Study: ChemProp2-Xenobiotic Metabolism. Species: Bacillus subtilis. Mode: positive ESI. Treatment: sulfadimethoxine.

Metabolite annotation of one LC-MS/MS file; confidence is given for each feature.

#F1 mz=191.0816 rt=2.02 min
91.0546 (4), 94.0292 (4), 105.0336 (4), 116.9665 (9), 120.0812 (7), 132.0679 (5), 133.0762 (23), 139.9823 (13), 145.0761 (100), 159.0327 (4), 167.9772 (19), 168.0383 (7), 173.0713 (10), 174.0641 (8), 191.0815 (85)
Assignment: C10H11N2O2+; most likely C10H10N2O2 as [M+H]+. No structure assigned. Estimated probability 0.93.
Peak formulas, by exact mass: 191.0815 precursor; 173.0713 C10H9N2O+ (H2O lost); 145.0761 C9H9N2+ (CH2O2 lost); 133.0762 C8H9N2+ (C2H2O2 lost); 120.0812 C8H10N+ (C2HNO2 lost); 105.0336 C7H5O+ (C3H6N2O lost); 94.0292 C5H4NO+ (C5H7NO lost); 91.0546 C7H7+ (C3H4N2O2 lost)
Structure candidates for C10H10N2O2 [M+H]+, most likely first: 40% 2-hydroxy-N-(1H-indol-3-yl)acetamide, O=C(CO)Nc1c[nH]c2ccccc12; 9% 2-hydroxy-N-(1H-indol-2-yl)acetamide, O=C(CO)Nc1cc2ccccc2[nH]1; 51% not listed

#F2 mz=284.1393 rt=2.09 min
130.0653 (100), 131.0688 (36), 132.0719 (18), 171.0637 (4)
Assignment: Tentative: cyclo(L-Trp-L-Pro) (C16H17N3O2, [M+H]+), O=C1NC(Cc2c[nH]c3ccccc23)C(=O)N2CCCC12, or a close isomer.
Peak formulas, by exact mass: 130.0653 C9H8N+ (C7H10N2O2 lost)

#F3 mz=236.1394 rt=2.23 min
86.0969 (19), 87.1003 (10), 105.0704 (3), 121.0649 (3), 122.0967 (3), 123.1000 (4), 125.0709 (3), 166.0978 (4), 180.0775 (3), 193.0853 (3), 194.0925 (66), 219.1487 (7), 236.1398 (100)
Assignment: Ion formula C12H18N3O2+; adduct and structure open. Estimated probability 0.95.
Peak formulas, by exact mass: 236.1398 precursor; 194.0925 C9H12N3O2+ (C3H6 lost); 180.0775 C8H10N3O2+ (C4H8 lost); 166.0978 C8H12N3O+ (C4H6O lost); 125.0709 C6H9N2O+ (C6H9NO lost); 122.0967 C8H12N+ (C4H6N2O2 lost); 121.0649 C8H9O+ (C4H9N3O lost); 105.0704 C8H9+ (C4H9N3O2 lost); 86.0969 C5H12N+ (C7H6N2O2 lost)

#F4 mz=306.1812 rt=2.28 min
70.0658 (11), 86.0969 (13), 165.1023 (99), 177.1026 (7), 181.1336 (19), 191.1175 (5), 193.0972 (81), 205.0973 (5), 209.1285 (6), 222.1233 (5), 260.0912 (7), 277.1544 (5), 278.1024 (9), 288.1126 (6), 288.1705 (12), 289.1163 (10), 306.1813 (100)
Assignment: Best ion formula, uncertain: C16H24N3O3+. Estimated probability 0.77.
Peak formulas, by exact mass: 306.1813 precursor; 288.1705 C16H22N3O2+ (H2O lost); 277.1544 C15H21N2O3+ (CH3N lost); 222.1233 C11H16N3O2+ (C5H8O lost); 209.1285 C11H17N2O2+ (C5H7NO lost); 205.0973 C11H13N2O2+ (C5H11NO lost); 193.0972 C10H13N2O2+ (C6H11NO lost); 191.1175 C11H15N2O+ (C5H9NO2 lost); 181.1336 C10H17N2O+ (C6H7NO2 lost); 177.1026 C10H13N2O+ (C6H11NO2 lost); 165.1023 C9H13N2O+ (C7H11NO2 lost); 86.0969 C5H12N+; 70.0658 C4H8N+

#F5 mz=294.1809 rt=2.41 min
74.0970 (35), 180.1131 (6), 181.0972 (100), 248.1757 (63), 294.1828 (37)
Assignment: C15H24N3O3+; most likely C15H23N3O3 as [M+H]+. No structure assigned. Estimated probability 0.83.
Peak formulas, by exact mass: 294.1828 precursor; 248.1757 C14H22N3O+ (CH2O2 lost); 181.0972 C9H13N2O2+ (C6H11NO lost); 180.1131 C9H14N3O+ (C6H10O2 lost); 74.0970 C4H12N+

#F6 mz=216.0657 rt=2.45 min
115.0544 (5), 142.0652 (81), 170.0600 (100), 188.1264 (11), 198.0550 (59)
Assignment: C12H10NO3+; most likely C12H9NO3 as [M+H]+. No structure assigned. Estimated probability 0.96.
Peak formulas, by exact mass: 198.0550 C12H8NO2+ (H2O lost); 170.0600 C11H8NO+ (CH2O2 lost); 142.0652 C10H8N+ (C2H2O3 lost); 115.0544 C9H7+ (C3H3NO3 lost)

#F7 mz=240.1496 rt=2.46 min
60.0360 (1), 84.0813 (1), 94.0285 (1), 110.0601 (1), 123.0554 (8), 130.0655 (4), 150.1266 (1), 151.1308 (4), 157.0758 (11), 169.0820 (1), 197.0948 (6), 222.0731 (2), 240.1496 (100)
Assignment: Ion formula C15H18N3+; adduct and structure open. Estimated probability 0.93.
Peak formulas, by exact mass: 240.1496 precursor; 197.0948 C12H11N3+•; 157.0758 C10H9N2+ (C5H9N lost); 130.0655 C9H8N+ (C6H10N2 lost); 84.0813 C5H10N+ (C10H8N2 lost)
Structure candidates for C15H17N3 [M+H]+, most likely first: 13% 3-(2-butyl-1H-imidazol-5-yl)-1H-indole, CCCCc1ncc(-c2c[nH]c3ccccc23)[nH]1; 87% not listed

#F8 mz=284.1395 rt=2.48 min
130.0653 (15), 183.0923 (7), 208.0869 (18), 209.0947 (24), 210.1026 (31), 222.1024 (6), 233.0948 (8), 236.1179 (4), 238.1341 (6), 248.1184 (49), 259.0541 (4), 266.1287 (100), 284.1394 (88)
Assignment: C16H18N3O2+; most likely C16H17N3O2 as [M+H]+. No structure assigned. Estimated probability 0.92.
Peak formulas, by exact mass: 284.1394 precursor; 266.1287 C16H16N3O+ (H2O lost); 248.1184 C16H14N3+ (2 H2O lost); 238.1341 C15H16N3+ (CH2O2 lost); 236.1179 C15H14N3+ (CH4O2 lost); 222.1024 C14H12N3+ (C2H6O2 lost); 210.1026 C13H12N3+ (C3H6O2 lost); 209.0947 C13H11N3+•; 208.0869 C13H10N3+ (C3H8O2 lost); 183.0923 C12H11N2+ (C4H7NO2 lost); 130.0653 C9H8N+ (C7H10N2O2 lost)
